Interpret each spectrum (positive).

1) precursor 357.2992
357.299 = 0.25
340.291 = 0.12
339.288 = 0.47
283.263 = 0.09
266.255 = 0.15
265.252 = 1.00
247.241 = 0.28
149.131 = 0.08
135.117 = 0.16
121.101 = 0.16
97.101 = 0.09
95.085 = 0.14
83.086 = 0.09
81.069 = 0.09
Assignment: [M+H]+ of MG 18:1, C21H40O4; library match, given at the level the spectrum supports. (monoacylglycerol). Eluted at 9.5 min.
Fragment ions: m/z 81.069 C6H9+ | m/z 83.086 C6H11+ | m/z 95.085 C7H11+ | m/z 97.101 C7H13+ | m/z 121.101 C9H13+ | m/z 135.117 C10H15+ | m/z 247.241 C18H31+ | m/z 265.252 C18H33O+ (C3H8O3 lost) | m/z 283.263 C18H35O2+ (C3H6O2 lost) | m/z 339.288 C21H39O3+ (H2O lost)

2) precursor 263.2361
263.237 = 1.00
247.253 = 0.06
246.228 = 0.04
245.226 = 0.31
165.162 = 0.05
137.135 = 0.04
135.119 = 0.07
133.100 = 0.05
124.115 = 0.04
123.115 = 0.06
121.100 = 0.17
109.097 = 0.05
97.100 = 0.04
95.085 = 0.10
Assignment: Ion formula C18H31O+; adduct and structure open. Possibly formed in the source. (p = 1.00). Eluted at 9.5 min.
Fragment ions: m/z 95.085 C7H11+ | m/z 97.100 C7H13+ | m/z 121.100 C9H13+ | m/z 123.115 C9H15+ | m/z 133.100 C10H13+ | m/z 245.226 C18H29+ (H2O lost) | m/z 263.237 precursor

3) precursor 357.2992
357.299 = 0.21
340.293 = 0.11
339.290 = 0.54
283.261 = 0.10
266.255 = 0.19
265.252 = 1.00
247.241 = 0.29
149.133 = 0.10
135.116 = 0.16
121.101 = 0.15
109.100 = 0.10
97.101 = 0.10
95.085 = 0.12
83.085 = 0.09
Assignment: C21H40O4, seen as [M+H]+: MG 18:1. Eluted at 9.5 min.
Fragment ions: m/z 83.085 C6H11+ | m/z 95.085 C7H11+ | m/z 97.101 C7H13+ | m/z 109.100 C8H13+ | m/z 121.101 C9H13+ | m/z 135.116 C10H15+ | m/z 149.133 C11H17+ | m/z 247.241 C18H31+ | m/z 265.252 C18H33O+ (C3H8O3 lost) | m/z 283.261 C18H35O2+ (C3H6O2 lost) | m/z 357.299 precursor

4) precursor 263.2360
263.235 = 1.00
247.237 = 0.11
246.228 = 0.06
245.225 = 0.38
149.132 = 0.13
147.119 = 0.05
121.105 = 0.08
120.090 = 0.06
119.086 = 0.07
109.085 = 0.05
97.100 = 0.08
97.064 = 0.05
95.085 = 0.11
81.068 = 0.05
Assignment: Ion formula C18H31O+; adduct and structure open. (p = 1.00). Eluted at 9.5 min.
Fragment ions: m/z 95.085 C7H11+ | m/z 97.064 C6H9O+ | m/z 97.100 C7H13+ | m/z 119.086 C9H11+ | m/z 149.132 C11H17+ | m/z 245.225 C18H29+ (H2O lost) | m/z 263.235 precursor

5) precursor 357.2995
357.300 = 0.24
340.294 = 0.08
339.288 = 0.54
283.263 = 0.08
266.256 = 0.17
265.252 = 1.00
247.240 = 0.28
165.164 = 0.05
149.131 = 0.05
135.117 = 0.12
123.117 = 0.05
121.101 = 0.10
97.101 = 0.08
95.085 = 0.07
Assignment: C21H40O4, seen as [M+H]+: MG 18:1. Eluted at 9.6 min.
Fragment ions: m/z 95.085 C7H11+ | m/z 97.101 C7H13+ | m/z 121.101 C9H13+ | m/z 135.117 C10H15+ | m/z 149.131 C11H17+ | m/z 247.240 C18H31+ | m/z 265.252 C18H33O+ (C3H8O3 lost) | m/z 283.263 C18H35O2+ (C3H6O2 lost) | m/z 339.288 C21H39O3+ (H2O lost) | m/z 357.300 precursor

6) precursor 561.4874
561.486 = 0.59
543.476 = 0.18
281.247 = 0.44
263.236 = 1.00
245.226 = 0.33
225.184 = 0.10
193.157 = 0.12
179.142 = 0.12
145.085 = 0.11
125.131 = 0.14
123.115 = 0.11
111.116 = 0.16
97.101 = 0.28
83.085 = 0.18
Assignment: Ion formula C36H65O4+; adduct and structure open. Class: Fatty Acyls. (p = 1.00). Eluted at 9.6 min.
Fragment ions: m/z 83.085 C6H11+ | m/z 97.101 C7H13+ | m/z 111.116 C8H15+ | m/z 145.085 C7H13O3+ | m/z 179.142 C12H19O+ | m/z 193.157 C13H21O+ | m/z 225.184 C14H25O2+ | m/z 245.226 C18H29+ | m/z 263.236 C18H31O+ | m/z 281.247 C18H33O2+ | m/z 543.476 C36H63O3+ (H2O lost) | m/z 561.486 precursor

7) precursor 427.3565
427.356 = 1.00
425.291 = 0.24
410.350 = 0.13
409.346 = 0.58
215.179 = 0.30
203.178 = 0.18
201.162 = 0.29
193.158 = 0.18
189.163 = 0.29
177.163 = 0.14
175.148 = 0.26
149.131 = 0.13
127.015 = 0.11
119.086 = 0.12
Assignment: Ion formula C29H47O2+; adduct and structure open. (p = 1.00). Eluted at 9.6 min.
Fragment ions: m/z 119.086 C9H11+ | m/z 149.131 C11H17+ | m/z 175.148 C13H19+ | m/z 177.163 C13H21+ | m/z 189.163 C14H21+ | m/z 193.158 C13H21O+ | m/z 201.162 C15H21+ | m/z 203.178 C15H23+ | m/z 215.179 C16H23+ | m/z 409.346 C29H45O+ (H2O lost) | m/z 427.356 precursor

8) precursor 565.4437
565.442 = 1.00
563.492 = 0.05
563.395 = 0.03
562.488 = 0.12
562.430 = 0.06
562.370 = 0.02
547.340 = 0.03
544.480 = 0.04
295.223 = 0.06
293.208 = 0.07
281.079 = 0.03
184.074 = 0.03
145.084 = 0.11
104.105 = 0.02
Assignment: Not annotated. Eluted at 9.6 min.

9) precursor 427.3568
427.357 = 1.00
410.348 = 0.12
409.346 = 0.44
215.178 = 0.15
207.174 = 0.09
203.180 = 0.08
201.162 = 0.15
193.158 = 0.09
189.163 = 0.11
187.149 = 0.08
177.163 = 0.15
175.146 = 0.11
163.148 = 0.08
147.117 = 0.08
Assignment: Ion formula C29H47O2+; adduct and structure open. (p = 1.00). Eluted at 9.6 min.
Fragment ions: m/z 163.148 C12H19+ | m/z 177.163 C13H21+ | m/z 189.163 C14H21+ | m/z 193.158 C13H21O+ | m/z 201.162 C15H21+ | m/z 207.174 C14H23O+ | m/z 215.178 C16H23+ | m/z 409.346 C29H45O+ (H2O lost) | m/z 427.357 precursor

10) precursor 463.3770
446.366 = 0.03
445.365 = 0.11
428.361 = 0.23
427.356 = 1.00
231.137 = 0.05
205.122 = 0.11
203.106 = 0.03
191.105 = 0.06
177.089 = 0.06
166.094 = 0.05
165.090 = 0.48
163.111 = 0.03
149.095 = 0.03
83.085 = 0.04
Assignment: Ion formula C29H51O4+; adduct and structure open. Class: Prenol lipids. (p = 1.00). Eluted at 9.8 min.
Fragment ions: m/z 83.085 C6H11+ | m/z 165.090 C10H13O2+ | m/z 191.105 C12H15O2+ | m/z 205.122 C13H17O2+ | m/z 231.137 C15H19O2+ | m/z 427.356 C29H47O2+ (2 H2O lost) | m/z 445.365 C29H49O3+ (H2O lost)

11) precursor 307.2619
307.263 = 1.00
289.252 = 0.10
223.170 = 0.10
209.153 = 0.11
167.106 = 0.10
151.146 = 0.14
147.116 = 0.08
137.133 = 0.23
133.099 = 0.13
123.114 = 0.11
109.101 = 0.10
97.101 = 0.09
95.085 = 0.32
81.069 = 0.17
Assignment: Ion formula C20H35O2+; adduct and structure open. (p = 1.00). Eluted at 9.9 min.
Fragment ions: m/z 81.069 C6H9+ | m/z 95.085 C7H11+ | m/z 97.101 C7H13+ | m/z 109.101 C8H13+ | m/z 147.116 C11H15+ | m/z 151.146 C11H19+ | m/z 167.106 C10H15O2+ | m/z 209.153 C13H21O2+ (C7H14 lost) | m/z 289.252 C20H33O+ (H2O lost) | m/z 307.263 precursor

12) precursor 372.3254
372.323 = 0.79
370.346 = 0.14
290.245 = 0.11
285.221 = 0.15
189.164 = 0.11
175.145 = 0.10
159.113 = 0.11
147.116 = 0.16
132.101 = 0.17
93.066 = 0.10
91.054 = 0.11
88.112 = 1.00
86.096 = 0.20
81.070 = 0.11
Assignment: Ion formula C25H42NO+; adduct and structure open. (p = 0.98). Eluted at 9.9 min.
Fragment ions: m/z 81.070 C6H9+ | m/z 86.096 C5H12N+ | m/z 88.112 C5H14N+ | m/z 91.054 C7H7+ | m/z 147.116 C11H15+ | m/z 285.221 C20H29O+ (C5H13N lost) | m/z 372.323 precursor
Chance of each structure for C25H41NO [M+H]+: amylamine-C20:5, CCC=CCC=CCC=CCC=CCC=CCCCC(=O)NCCCCC: 10% | not listed: 90%

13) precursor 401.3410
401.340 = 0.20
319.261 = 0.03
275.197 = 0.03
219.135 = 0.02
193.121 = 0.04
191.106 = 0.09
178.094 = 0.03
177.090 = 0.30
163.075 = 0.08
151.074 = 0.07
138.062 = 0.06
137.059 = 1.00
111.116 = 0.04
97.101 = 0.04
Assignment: Ion formula C27H45O2+; adduct and structure open. (p = 0.99). Eluted at 10.0 min.
Fragment ions: m/z 97.101 C7H13+ | m/z 111.116 C8H15+ | m/z 137.059 C8H9O2+ | m/z 151.074 C9H11O2+ | m/z 163.075 C10H11O2+ | m/z 177.090 C11H13O2+ | m/z 191.106 C12H15O2+ | m/z 401.340 precursor
Chance of each structure for C27H44O2 [M+H]+: CC(=CCCC1(C)CCc2cc(O)cc(C)c2O1)CCCC(C)CCCC(C)C: 30% | not listed: 70%

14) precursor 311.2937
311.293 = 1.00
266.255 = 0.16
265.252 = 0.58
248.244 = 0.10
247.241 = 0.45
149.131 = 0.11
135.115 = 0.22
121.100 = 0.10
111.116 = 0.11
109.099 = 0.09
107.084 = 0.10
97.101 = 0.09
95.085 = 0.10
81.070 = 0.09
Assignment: Likely formula C20H38O2 ([M+H]+, ion C20H39O2+). Class: Fatty Acyls. (p = 0.97). Eluted at 10.0 min.
Fragment ions: m/z 81.070 C6H9+ | m/z 95.085 C7H11+ | m/z 97.101 C7H13+ | m/z 107.084 C8H11+ | m/z 111.116 C8H15+ | m/z 121.100 C9H13+ | m/z 149.131 C11H17+ | m/z 247.241 C18H31+ (C2H8O2 lost) | m/z 265.252 C18H33O+ (C2H6O lost) | m/z 311.293 precursor

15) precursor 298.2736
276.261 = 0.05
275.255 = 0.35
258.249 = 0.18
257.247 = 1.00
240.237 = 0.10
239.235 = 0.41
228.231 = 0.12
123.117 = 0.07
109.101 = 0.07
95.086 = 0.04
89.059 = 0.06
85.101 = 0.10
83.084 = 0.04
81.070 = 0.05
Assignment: Ion formula C18H36NO2+; adduct and structure open. (p = 0.95). Eluted at 10.0 min.
Fragment ions: m/z 81.070 C6H9+ | m/z 83.084 C6H11+ | m/z 85.101 C6H13+ | m/z 109.101 C8H13+ | m/z 123.117 C9H15+ | m/z 228.231 C14H30NO+ (C4H6O lost) | m/z 239.235 C16H31O+ (C2H5NO lost) | m/z 257.247 C16H33O2+ (C2H3N lost)

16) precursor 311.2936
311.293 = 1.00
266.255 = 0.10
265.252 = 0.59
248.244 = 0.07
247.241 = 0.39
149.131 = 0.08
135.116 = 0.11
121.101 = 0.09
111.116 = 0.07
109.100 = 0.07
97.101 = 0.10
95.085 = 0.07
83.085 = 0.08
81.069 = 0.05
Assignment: FA 18:1 ethyl ester, C20H38O2, [M+H]+ (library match). The chain is known only by its carbons and double bonds. Eluted at 10.1 min.
Fragment ions: m/z 81.069 C6H9+ | m/z 83.085 C6H11+ | m/z 95.085 C7H11+ | m/z 97.101 C7H13+ | m/z 109.100 C8H13+ | m/z 111.116 C8H15+ | m/z 121.101 C9H13+ | m/z 135.116 C10H15+ | m/z 149.131 C11H17+ | m/z 247.241 C18H31+ (C2H8O2 lost) | m/z 265.252 C18H33O+ (C2H6O lost) | m/z 311.293 precursor

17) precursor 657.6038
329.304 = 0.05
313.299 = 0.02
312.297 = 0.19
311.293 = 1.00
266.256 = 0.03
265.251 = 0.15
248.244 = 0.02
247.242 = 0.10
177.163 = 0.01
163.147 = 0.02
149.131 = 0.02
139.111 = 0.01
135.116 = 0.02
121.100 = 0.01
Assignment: Ion formula C40H81O6+; adduct and structure open. Class: Fatty Acyls. (p = 0.99). Eluted at 10.1 min.
Fragment ions: m/z 247.242 C18H31+ | m/z 265.251 C18H33O+ | m/z 311.293 C20H39O2+ | m/z 329.304 C20H41O3+

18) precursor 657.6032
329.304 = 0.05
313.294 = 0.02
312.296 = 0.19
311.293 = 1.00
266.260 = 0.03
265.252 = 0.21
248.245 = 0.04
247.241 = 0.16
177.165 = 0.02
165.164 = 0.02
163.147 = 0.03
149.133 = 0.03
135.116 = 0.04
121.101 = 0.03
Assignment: Ion formula C40H81O6+; adduct and structure open. (p = 0.99). Eluted at 10.1 min.
Fragment ions: m/z 247.241 C18H31+ | m/z 265.252 C18H33O+ | m/z 311.293 C20H39O2+ | m/z 329.304 C20H41O3+

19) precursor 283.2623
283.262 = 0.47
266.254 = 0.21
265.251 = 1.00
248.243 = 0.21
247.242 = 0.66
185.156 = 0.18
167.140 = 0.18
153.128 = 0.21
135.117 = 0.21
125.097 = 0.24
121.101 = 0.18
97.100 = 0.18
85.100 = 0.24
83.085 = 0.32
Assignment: Ion formula C18H35O2+; adduct and structure open. (p = 1.00). Eluted at 10.2 min.
Fragment ions: m/z 83.085 C6H11+ | m/z 85.100 C6H13+ | m/z 97.100 C7H13+ | m/z 121.101 C9H13+ | m/z 135.117 C10H15+ | m/z 247.242 C18H31+ (2 H2O lost) | m/z 265.251 C18H33O+ (H2O lost) | m/z 283.262 precursor

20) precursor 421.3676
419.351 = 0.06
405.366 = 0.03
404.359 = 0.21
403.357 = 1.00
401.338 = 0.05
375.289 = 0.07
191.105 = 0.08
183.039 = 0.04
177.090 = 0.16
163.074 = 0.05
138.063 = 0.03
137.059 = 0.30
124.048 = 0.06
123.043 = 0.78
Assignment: Likely formula C27H48O3 ([M+H]+, ion C27H49O3+). Class: Fatty Acyls. (p = 0.96). Eluted at 10.2 min.
Fragment ions: m/z 123.043 C7H7O2+ | m/z 137.059 C8H9O2+ | m/z 177.090 C11H13O2+ | m/z 191.105 C12H15O2+ | m/z 403.357 C27H47O2+ (H2O lost)

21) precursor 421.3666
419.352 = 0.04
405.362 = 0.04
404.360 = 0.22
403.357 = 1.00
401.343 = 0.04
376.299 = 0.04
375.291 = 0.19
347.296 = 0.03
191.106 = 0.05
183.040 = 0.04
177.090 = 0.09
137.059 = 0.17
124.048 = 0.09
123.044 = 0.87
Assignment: Likely formula C27H48O3 ([M+H]+, ion C27H49O3+). Class: Fatty Acyls. (p = 0.96). Eluted at 10.2 min.
Fragment ions: m/z 123.044 C7H7O2+ | m/z 137.059 C8H9O2+ | m/z 177.090 C11H13O2+ | m/z 191.106 C12H15O2+ | m/z 403.357 C27H47O2+ (H2O lost)

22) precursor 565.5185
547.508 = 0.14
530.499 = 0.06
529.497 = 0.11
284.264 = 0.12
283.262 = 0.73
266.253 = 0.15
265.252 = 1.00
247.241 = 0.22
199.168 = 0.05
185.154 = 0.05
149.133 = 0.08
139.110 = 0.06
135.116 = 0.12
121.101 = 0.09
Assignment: Ion formula C36H69O4+; adduct and structure open. Class: Fatty Acyls. (p = 1.00). Eluted at 10.2 min.
Fragment ions: m/z 121.101 C9H13+ | m/z 135.116 C10H15+ | m/z 199.168 C12H23O2+ | m/z 247.241 C18H31+ | m/z 265.252 C18H33O+ | m/z 283.262 C18H35O2+ | m/z 529.497 C36H65O2+ (2 H2O lost) | m/z 547.508 C36H67O3+ (H2O lost)

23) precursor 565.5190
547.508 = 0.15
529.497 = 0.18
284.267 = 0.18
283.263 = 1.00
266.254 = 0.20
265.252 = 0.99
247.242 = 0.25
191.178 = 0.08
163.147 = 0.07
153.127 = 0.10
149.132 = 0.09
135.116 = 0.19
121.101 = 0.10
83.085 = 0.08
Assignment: Ion formula C36H69O4+; adduct and structure open. Class: Fatty Acyls. (p = 1.00). Eluted at 10.2 min.
Fragment ions: m/z 83.085 C6H11+ | m/z 121.101 C9H13+ | m/z 135.116 C10H15+ | m/z 149.132 C11H17+ | m/z 153.127 C10H17O+ | m/z 163.147 C12H19+ | m/z 191.178 C14H23+ | m/z 247.242 C18H31+ | m/z 265.252 C18H33O+ | m/z 283.263 C18H35O2+ | m/z 529.497 C36H65O2+ (2 H2O lost)

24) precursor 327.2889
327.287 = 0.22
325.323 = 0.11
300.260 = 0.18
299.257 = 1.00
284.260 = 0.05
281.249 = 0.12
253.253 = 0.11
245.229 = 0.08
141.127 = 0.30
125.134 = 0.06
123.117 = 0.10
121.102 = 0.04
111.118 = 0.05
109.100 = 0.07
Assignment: Ion formula C20H39O3+; adduct and structure open. This ion alone may not settle the call. (p = 0.92). Eluted at 10.3 min.
Fragment ions: m/z 109.100 C8H13+ | m/z 123.117 C9H15+ | m/z 141.127 C9H17O+ | m/z 299.257 C18H35O3+ (C2H4 lost) | m/z 327.287 precursor

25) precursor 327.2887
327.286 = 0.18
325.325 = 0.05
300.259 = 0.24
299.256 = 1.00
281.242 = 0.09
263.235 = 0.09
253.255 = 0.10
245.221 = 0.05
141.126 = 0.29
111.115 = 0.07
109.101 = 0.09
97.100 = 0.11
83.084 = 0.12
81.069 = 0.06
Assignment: Ion formula C20H39O3+; adduct and structure open. This ion alone may not settle the call. (p = 0.95). Eluted at 10.3 min.
Fragment ions: m/z 81.069 C6H9+ | m/z 83.084 C6H11+ | m/z 97.100 C7H13+ | m/z 109.101 C8H13+ | m/z 141.126 C9H17O+ | m/z 263.235 C18H31O+ (C2H8O2 lost) | m/z 299.256 C18H35O3+ (C2H4 lost) | m/z 327.286 precursor

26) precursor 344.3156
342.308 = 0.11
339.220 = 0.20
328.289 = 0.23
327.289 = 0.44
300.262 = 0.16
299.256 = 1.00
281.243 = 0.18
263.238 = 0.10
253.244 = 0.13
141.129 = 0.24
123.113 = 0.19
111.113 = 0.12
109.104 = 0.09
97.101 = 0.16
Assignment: Ion formula C20H42NO3+; adduct and structure open. (p = 0.97). Eluted at 10.3 min.
Fragment ions: m/z 97.101 C7H13+ | m/z 299.256 C18H35O3+ (C2H7N lost) | m/z 327.289 C20H39O3+ (NH3 lost)
Chance of each structure for C20H38O3 [M+NH4]+: ethyl 3-oxooctadecanoate, CCCCCCCCCCCCCCCC(=O)CC(=O)OCC: 14% | ethyl 10-oxooctadecanoate, CCCCCCCCC(=O)CCCCCCCCC(=O)OCC: 4% | not listed: 82%

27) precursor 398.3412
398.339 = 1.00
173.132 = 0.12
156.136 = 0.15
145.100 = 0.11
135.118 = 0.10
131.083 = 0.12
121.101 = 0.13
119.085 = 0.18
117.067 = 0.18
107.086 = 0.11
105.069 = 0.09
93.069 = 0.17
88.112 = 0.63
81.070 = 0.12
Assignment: Ion formula C27H44NO+; adduct and structure open. (p = 0.97). Eluted at 10.3 min.
Fragment ions: m/z 81.070 C6H9+ | m/z 88.112 C5H14N+ | m/z 93.069 C7H9+ | m/z 105.069 C8H9+ | m/z 107.086 C8H11+ | m/z 119.085 C9H11+ | m/z 121.101 C9H13+ | m/z 145.100 C11H13+ | m/z 173.132 C13H17+ | m/z 398.339 precursor

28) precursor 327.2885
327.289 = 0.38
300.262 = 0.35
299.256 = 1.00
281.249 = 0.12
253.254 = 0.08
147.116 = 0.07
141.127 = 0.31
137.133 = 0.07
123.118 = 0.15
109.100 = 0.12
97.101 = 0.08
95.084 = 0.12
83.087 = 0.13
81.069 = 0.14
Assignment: Ion formula C20H39O3+; adduct and structure open. This ion alone may not settle the call. (p = 0.93). Eluted at 10.4 min.
Fragment ions: m/z 81.069 C6H9+ | m/z 95.084 C7H11+ | m/z 97.101 C7H13+ | m/z 109.100 C8H13+ | m/z 141.127 C9H17O+ | m/z 147.116 C11H15+ | m/z 299.256 C18H35O3+ (C2H4 lost) | m/z 327.289 precursor

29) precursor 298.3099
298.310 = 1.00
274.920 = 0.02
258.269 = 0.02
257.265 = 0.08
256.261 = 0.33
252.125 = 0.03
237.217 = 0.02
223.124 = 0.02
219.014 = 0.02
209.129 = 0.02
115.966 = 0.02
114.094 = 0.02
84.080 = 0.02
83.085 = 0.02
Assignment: Likely formula C19H39NO ([M+H]+, ion C19H40NO+). (p = 0.93). Eluted at 10.5 min.
Fragment ions: m/z 83.085 C6H11+ | m/z 84.080 C5H10N+ | m/z 256.261 C16H34NO+ (C3H6 lost) | m/z 298.310 precursor
Chance of each structure for C19H39NO [M+H]+: Hexadecanoic acid propylamide, CCCCCCCCCCCCCCCC(=O)NCCC: 20% | Palmitoylisopropylamide, CCCCCCCCCCCCCCCC(=O)NC(C)C: 4% | not listed: 76%

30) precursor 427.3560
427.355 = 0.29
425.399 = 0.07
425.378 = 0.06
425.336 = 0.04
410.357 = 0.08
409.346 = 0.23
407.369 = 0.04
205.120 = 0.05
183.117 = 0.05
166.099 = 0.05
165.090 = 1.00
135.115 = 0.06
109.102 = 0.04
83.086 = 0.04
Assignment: Likely formula C29H46O2 ([M+H]+, ion C29H47O2+). Class: Prenol lipids. (p = 0.93). Eluted at 10.8 min.
Fragment ions: m/z 135.115 C10H15+ | m/z 165.090 C10H13O2+ | m/z 205.120 C13H17O2+ | m/z 409.346 C29H45O+ (H2O lost) | m/z 427.355 precursor
Chance of each structure for C29H46O2 [M+H]+: CC(C)=CCCC(C)=CCCC(C)CCCC1(C)CCc2c(C)c(O)c(C)c(C)c2O1: 21% | Cc1c(C)c2c(c(C)c1O)CCC(C)(CCCC(C)CC=CC(C)C=CCC(C)C)O2: 5% | C=CC(C(C)CCC=C(C)CCCC(C)C)C1(C)CCc2c(C)c(O)c(C)c(C)c2O1: 4% | not listed: 70%

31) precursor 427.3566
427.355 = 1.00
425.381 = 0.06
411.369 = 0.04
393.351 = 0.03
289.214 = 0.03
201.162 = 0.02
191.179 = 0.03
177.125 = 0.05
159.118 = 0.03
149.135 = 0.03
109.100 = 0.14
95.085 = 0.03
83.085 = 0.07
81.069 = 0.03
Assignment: Ion formula C29H47O2+; adduct and structure open. Class: Steroids and steroid derivatives. (p = 0.99). Eluted at 11.3 min.
Fragment ions: m/z 81.069 C6H9+ | m/z 83.085 C6H11+ | m/z 95.085 C7H11+ | m/z 109.100 C8H13+ | m/z 191.179 C14H23+ | m/z 201.162 C15H21+ | m/z 289.214 C19H29O2+ | m/z 427.355 precursor

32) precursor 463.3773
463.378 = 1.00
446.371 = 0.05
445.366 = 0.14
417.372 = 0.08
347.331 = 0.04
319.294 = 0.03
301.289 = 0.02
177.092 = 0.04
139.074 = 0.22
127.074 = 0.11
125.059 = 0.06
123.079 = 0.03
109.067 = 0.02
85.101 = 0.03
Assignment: Ion formula C29H51O4+; adduct and structure open. (p = 0.99). Eluted at 11.6 min.
Fragment ions: m/z 85.101 C6H13+ | m/z 123.079 C8H11O+ | m/z 125.059 C7H9O2+ | m/z 127.074 C7H11O2+ | m/z 139.074 C8H11O2+ | m/z 301.289 C22H37+ | m/z 417.372 C28H49O2+ (CH2O2 lost) | m/z 445.366 C29H49O3+ (H2O lost) | m/z 463.378 precursor

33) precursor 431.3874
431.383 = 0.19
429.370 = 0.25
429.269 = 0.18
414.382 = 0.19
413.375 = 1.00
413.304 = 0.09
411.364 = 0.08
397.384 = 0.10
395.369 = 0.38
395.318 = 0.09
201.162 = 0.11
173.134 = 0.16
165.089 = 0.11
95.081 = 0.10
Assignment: Ion formula C29H51O2+; adduct and structure open. (p = 0.99). Eluted at 11.7 min.
Fragment ions: m/z 201.162 C15H21+ | m/z 413.375 C29H49O+ (H2O lost) | m/z 414.382 C29H50O+• | m/z 431.383 precursor

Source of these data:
Source: Mus musculus
Acquired on: maXis
Sample: material: feces; treatment: saline, Streptococcus
Data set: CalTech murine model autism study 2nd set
